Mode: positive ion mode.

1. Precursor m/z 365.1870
106.065:111[C7H8N+] 108.081:95[C7H10N+] 122.060:87[C7H8NO+] 143.073:69 144.060:129 148.076:74[C9H10NO+] 154.065:85[C11H8N+] 155.073:175 159.080:115[C11H11O+] 160.078:74 171.068:161 183.068:115 186.092:999[C12H12NO+] 187.095:183 196.076:72[C13H10NO+] 197.083:85 198.091:103[C13H12NO+] 199.067:167 210.092:81[C14H12NO+] 214.086:911[C13H12NO2+] 215.090:191 224.106:133[C15H14NO+] 234.091:82[C16H12NO+] 235.078:73 236.103:100 237.090:87[C16H13O2+] 248.107:70[C17H14NO+] 250.094:151 251.099:72 252.103:175[C16H14NO2+] 253.106:66 264.105:149 276.105:64 291.126:66 292.132:66[C19H18NO2+ (loss of C3H7NO)] 294.115:98
Annotation: C22H24N2O3, seen as [M+H]+. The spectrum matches Alpha-colubrine, COc1ccc2c(c1)N1C(=O)CC3OCC=C4CN5CCC26C5CC4C3C16 (MSI level 2). Stereochemistry is not determined.

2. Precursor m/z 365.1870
106.065:257[C7H8N+] 115.054:188[C9H7+] 116.061:197 117.060:220 127.054:189[C10H7+] 142.065:312[C10H8N+] 143.073:999 144.060:922 145.060:250[C5H9N2O3+] 154.066:822[C11H8N+] 155.073:970 156.077:189 159.079:364 160.078:210 167.073:315 170.061:510[C11H8NO+] 171.068:847 172.072:193 178.067:161 180.081:184[C13H10N+] 181.086:186[C10H13O3+] 182.064:219 183.068:380 184.074:163 186.091:828[C12H12NO+] 187.094:169 191.074:165 192.081:202[C14H10N+] 196.076:171[C13H10NO+] 199.064:224 204.081:284[C15H10N+] 205.087:229[C12H13O3+] 206.092:195 207.077:210[C10H11N2O3+] 234.092:213[C16H12NO+] 235.079:165
Annotation: Neutral formula C22H24N2O3 ([M+H]+); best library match Alpha-colubrine, SMILES COc1ccc2c(c1)N1C(=O)CC3OCC=C4CN5CCC26C5CC4C3C16. Isomers are not excluded.

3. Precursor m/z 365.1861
108.081:15[C7H10N+] 122.061:12[C7H8NO+] 124.076:11[C7H10NO+] 148.076:9[C9H10NO+] 186.091:37[C12H12NO+] 198.089:7[C13H12NO+] 214.087:178[C13H12NO2+] 214.213:12 215.090:32 224.104:12 226.088:12[C14H12NO2+] 228.101:12[C14H14NO2+] 250.093:23 251.095:10 252.103:97[C16H14NO2+] 253.106:23 264.104:41[C17H14NO2+] 265.113:10 276.108:7 278.120:9[C18H16NO2+ (loss of C4H9NO)] 290.119:6[C19H16NO2+ (loss of C3H9NO)] 291.126:12 292.133:33[C19H18NO2+ (loss of C3H7NO)] 293.135:11 294.114:205[C18H16NO3+ (loss of C4H9N)] 295.117:59 296.126:10[C18H18NO3+ (loss of C4H7N)] 302.119:22[C20H16NO2+ (loss of C2H9NO)] 303.122:7 319.145:11[C20H19N2O2+ (loss of C2H6O)] 320.131:53 321.133:17 322.143:7[C20H20NO3+ (loss of C2H5N)] 337.156:104[C20H21N2O3+ (loss of C2H4)] 338.158:35 365.186:999[C22H25N2O3+ (precursor)]
Annotation: Putatively Alpha-colubrine (C22H24N2O3, [M+H]+): COc1ccc2c(c1)N1C(=O)CC3OCC=C4CN5CCC26C5CC4C3C16.

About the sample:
Run type: standard
Material: pure compound standard: Alpha-colubrine
Extract: methanol
Method: LC-ESI-QTOF positive mode, C18, MS/MS 30/50/70 eV
Project: MetaboLights MTBLS142 - GNPS Collected tandem mass spectrometry data on monoterpene indole alkaloids from natural product chemistry research
